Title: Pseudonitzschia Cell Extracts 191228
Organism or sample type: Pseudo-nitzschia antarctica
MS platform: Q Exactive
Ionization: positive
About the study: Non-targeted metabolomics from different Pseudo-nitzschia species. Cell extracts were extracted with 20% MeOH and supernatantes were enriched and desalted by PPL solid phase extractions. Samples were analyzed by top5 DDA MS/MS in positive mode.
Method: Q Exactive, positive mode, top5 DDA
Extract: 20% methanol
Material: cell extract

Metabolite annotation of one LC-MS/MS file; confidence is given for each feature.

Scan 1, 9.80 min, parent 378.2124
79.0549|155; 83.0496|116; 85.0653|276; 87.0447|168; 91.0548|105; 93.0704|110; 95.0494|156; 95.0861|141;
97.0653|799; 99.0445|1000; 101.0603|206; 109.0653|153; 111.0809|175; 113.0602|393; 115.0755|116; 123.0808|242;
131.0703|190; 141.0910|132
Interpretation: The ion is C17H32NO8+.
Candidates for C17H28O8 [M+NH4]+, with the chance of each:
C(OCC(COCC1CO1)(COCC1CO1)COCC1CO1)C1CO1 0.25
none of these 0.75
Fragment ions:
m/z 79.0549 C6H7+
m/z 83.0496 C5H7O+
m/z 85.0653 C5H9O+
m/z 87.0447 C4H7O2+
m/z 91.0548 C7H7+
m/z 93.0704 C7H9+
m/z 95.0494 C6H7O+
m/z 95.0861 C7H11+
m/z 97.0653 C6H9O+
m/z 99.0445 C5H7O2+
m/z 101.0603 C5H9O2+
m/z 109.0653 C7H9O+
m/z 111.0809 C7H11O+
m/z 113.0602 C6H9O2+
m/z 115.0755 C6H11O2+
m/z 123.0808 C8H11O+
m/z 131.0703 C6H11O3+
m/z 141.0910 C8H13O2+

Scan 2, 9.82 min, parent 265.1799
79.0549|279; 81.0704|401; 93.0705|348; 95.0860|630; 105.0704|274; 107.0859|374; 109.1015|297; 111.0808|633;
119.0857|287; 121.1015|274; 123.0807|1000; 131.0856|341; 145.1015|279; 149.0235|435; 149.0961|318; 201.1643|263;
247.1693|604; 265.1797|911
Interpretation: The ion is C16H25O3+.
Fragment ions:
m/z 79.0549 C6H7+ (loss of C10H18O3)
m/z 81.0704 C6H9+ (loss of C10H16O3)
m/z 93.0705 C7H9+ (loss of C9H16O3)
m/z 95.0860 C7H11+ (loss of C9H14O3)
m/z 105.0704 C8H9+ (loss of C8H16O3)
m/z 107.0859 C8H11+ (loss of C8H14O3)
m/z 109.1015 C8H13+ (loss of C8H12O3)
m/z 111.0808 C7H11O+ (loss of C9H14O2)
m/z 119.0857 C9H11+ (loss of C7H14O3)
m/z 121.1015 C9H13+ (loss of C7H12O3)
m/z 123.0807 C8H11O+ (loss of C8H14O2)
m/z 131.0856 C10H11+ (loss of C6H14O3)
m/z 145.1015 C11H13+ (loss of C5H12O3)
m/z 149.0961 C10H13O+ (loss of C6H12O2)
m/z 201.1643 C15H21+ (loss of CH2O2 + H2O)
m/z 247.1693 C16H23O2+ (loss of H2O)
m/z 265.1797 C16H25O3+ (precursor)

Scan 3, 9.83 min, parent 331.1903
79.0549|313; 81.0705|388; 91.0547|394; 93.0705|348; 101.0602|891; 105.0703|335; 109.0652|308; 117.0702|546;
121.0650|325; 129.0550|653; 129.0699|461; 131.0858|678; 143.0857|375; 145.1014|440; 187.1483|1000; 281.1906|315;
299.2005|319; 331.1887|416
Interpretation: The ion is C20H27O4+.
Fragment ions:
m/z 79.0549 C6H7+
m/z 81.0705 C6H9+
m/z 91.0547 C7H7+
m/z 93.0705 C7H9+
m/z 101.0602 C5H9O2+
m/z 105.0703 C8H9+
m/z 109.0652 C7H9O+
m/z 117.0702 C9H9+
m/z 121.0650 C8H9O+
m/z 129.0550 C6H9O3+
m/z 129.0699 C10H9+
m/z 131.0858 C10H11+
m/z 143.0857 C11H11+ (loss of C9H16O4)
m/z 145.1014 C11H13+ (loss of C9H14O4)
m/z 187.1483 C14H19+ (loss of C6H8O4)
m/z 331.1887 C20H27O4+ (precursor)

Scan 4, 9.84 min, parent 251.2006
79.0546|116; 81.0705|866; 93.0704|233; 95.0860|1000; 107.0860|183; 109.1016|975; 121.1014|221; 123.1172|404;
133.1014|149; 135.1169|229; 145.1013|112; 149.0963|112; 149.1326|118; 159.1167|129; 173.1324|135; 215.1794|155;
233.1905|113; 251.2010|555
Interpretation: The ion is C16H27O2+.
Fragment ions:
m/z 79.0546 C6H7+ (loss of C10H20O2)
m/z 81.0705 C6H9+ (loss of C10H18O2)
m/z 93.0704 C7H9+ (loss of C9H18O2)
m/z 95.0860 C7H11+ (loss of C9H16O2)
m/z 107.0860 C8H11+ (loss of C8H16O2)
m/z 109.1016 C8H13+ (loss of C8H14O2)
m/z 121.1014 C9H13+ (loss of C7H14O2)
m/z 123.1172 C9H15+ (loss of C7H12O2)
m/z 133.1014 C10H13+ (loss of C6H14O2)
m/z 135.1169 C10H15+ (loss of C6H12O2)
m/z 149.0963 C10H13O+ (loss of C6H14O)
m/z 149.1326 C11H17+ (loss of C5H10O2)
m/z 173.1324 C13H17+ (loss of C3H10O2)
m/z 215.1794 C16H23+ (loss of 2 H2O)
m/z 233.1905 C16H25O+ (loss of H2O)
m/z 251.2010 C16H27O2+ (precursor)

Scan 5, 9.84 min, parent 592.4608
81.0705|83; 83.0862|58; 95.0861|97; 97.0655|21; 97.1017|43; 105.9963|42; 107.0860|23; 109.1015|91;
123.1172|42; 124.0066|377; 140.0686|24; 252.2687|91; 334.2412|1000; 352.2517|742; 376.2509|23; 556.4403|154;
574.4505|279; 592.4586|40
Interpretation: Likely formula C32H65NO6S ([M+H]+, ion C32H66NO6S+).
Candidates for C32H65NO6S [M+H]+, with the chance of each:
CC(C)CCCCCCCCCCCC(O)C(CS(=O)(=O)O)NC(=O)C(O)CCCCCCCCCCC(C)C 0.23
CCCCCCCCCCCCCCC(O)C(CS(=O)(=O)O)NC(=O)C(O)CCCCCCCCCCCCC 0.03
none of these 0.74
Fragment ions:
m/z 81.0705 C6H9+
m/z 83.0862 C6H11+
m/z 95.0861 C7H11+
m/z 97.1017 C7H13+
m/z 105.9963 C2H4NO2S+
m/z 109.1015 C8H13+
m/z 123.1172 C9H15+
m/z 124.0066 C2H6NO3S+
m/z 252.2687 C17H34N+
m/z 334.2412 C17H36NO3S+
m/z 352.2517 C17H38NO4S+
m/z 556.4403 C32H62NO4S+ (loss of 2 H2O)
m/z 574.4505 C32H64NO5S+ (loss of H2O)
m/z 592.4586 C32H66NO6S+ (precursor)

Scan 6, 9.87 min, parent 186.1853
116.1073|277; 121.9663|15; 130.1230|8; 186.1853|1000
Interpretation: Likely formula C11H23NO ([M+H]+, ion C11H24NO+).
Fragment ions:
m/z 116.1073 C6H14NO+ (loss of C5H10)
m/z 186.1853 C11H24NO+ (precursor)

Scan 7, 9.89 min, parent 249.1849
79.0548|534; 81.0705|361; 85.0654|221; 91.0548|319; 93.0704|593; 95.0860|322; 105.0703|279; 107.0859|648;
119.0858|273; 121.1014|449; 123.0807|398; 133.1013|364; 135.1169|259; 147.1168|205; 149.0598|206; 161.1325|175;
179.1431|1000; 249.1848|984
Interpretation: The ion is C16H25O2+.
Fragment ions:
m/z 79.0548 C6H7+ (loss of C10H18O2)
m/z 81.0705 C6H9+ (loss of C10H16O2)
m/z 85.0654 C5H9O+ (loss of C11H16O)
m/z 91.0548 C7H7+ (loss of C9H18O2)
m/z 93.0704 C7H9+ (loss of C9H16O2)
m/z 95.0860 C7H11+ (loss of C9H14O2)
m/z 105.0703 C8H9+ (loss of C8H16O2)
m/z 107.0859 C8H11+ (loss of C8H14O2)
m/z 119.0858 C9H11+ (loss of C7H14O2)
m/z 121.1014 C9H13+ (loss of C7H12O2)
m/z 123.0807 C8H11O+ (loss of C8H14O)
m/z 133.1013 C10H13+ (loss of C6H12O2)
m/z 135.1169 C10H15+ (loss of C6H10O2)
m/z 147.1168 C11H15+ (loss of C5H10O2)
m/z 149.0598 C9H9O2+ (loss of C7H16)
m/z 161.1325 C12H17+ (loss of C4H8O2)
m/z 179.1431 C12H19O+ (loss of C4H6O)
m/z 249.1848 C16H25O2+ (precursor)

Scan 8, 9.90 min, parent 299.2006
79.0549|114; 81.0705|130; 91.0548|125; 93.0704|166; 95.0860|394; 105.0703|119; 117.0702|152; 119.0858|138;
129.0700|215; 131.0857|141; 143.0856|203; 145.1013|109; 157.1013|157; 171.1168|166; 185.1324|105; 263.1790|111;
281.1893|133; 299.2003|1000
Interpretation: The ion is C20H27O2+.
Fragment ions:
m/z 79.0549 C6H7+
m/z 81.0705 C6H9+
m/z 91.0548 C7H7+
m/z 93.0704 C7H9+
m/z 95.0860 C7H11+
m/z 105.0703 C8H9+ (loss of C12H18O2)
m/z 117.0702 C9H9+ (loss of C11H18O2)
m/z 119.0858 C9H11+ (loss of C11H16O2)
m/z 129.0700 C10H9+ (loss of C10H18O2)
m/z 131.0857 C10H11+ (loss of C10H16O2)
m/z 143.0856 C11H11+ (loss of C9H16O2)
m/z 145.1013 C11H13+ (loss of C9H14O2)
m/z 157.1013 C12H13+ (loss of C8H14O2)
m/z 171.1168 C13H15+ (loss of C7H12O2)
m/z 185.1324 C14H17+ (loss of C6H10O2)
m/z 299.2003 C20H27O2+ (precursor)
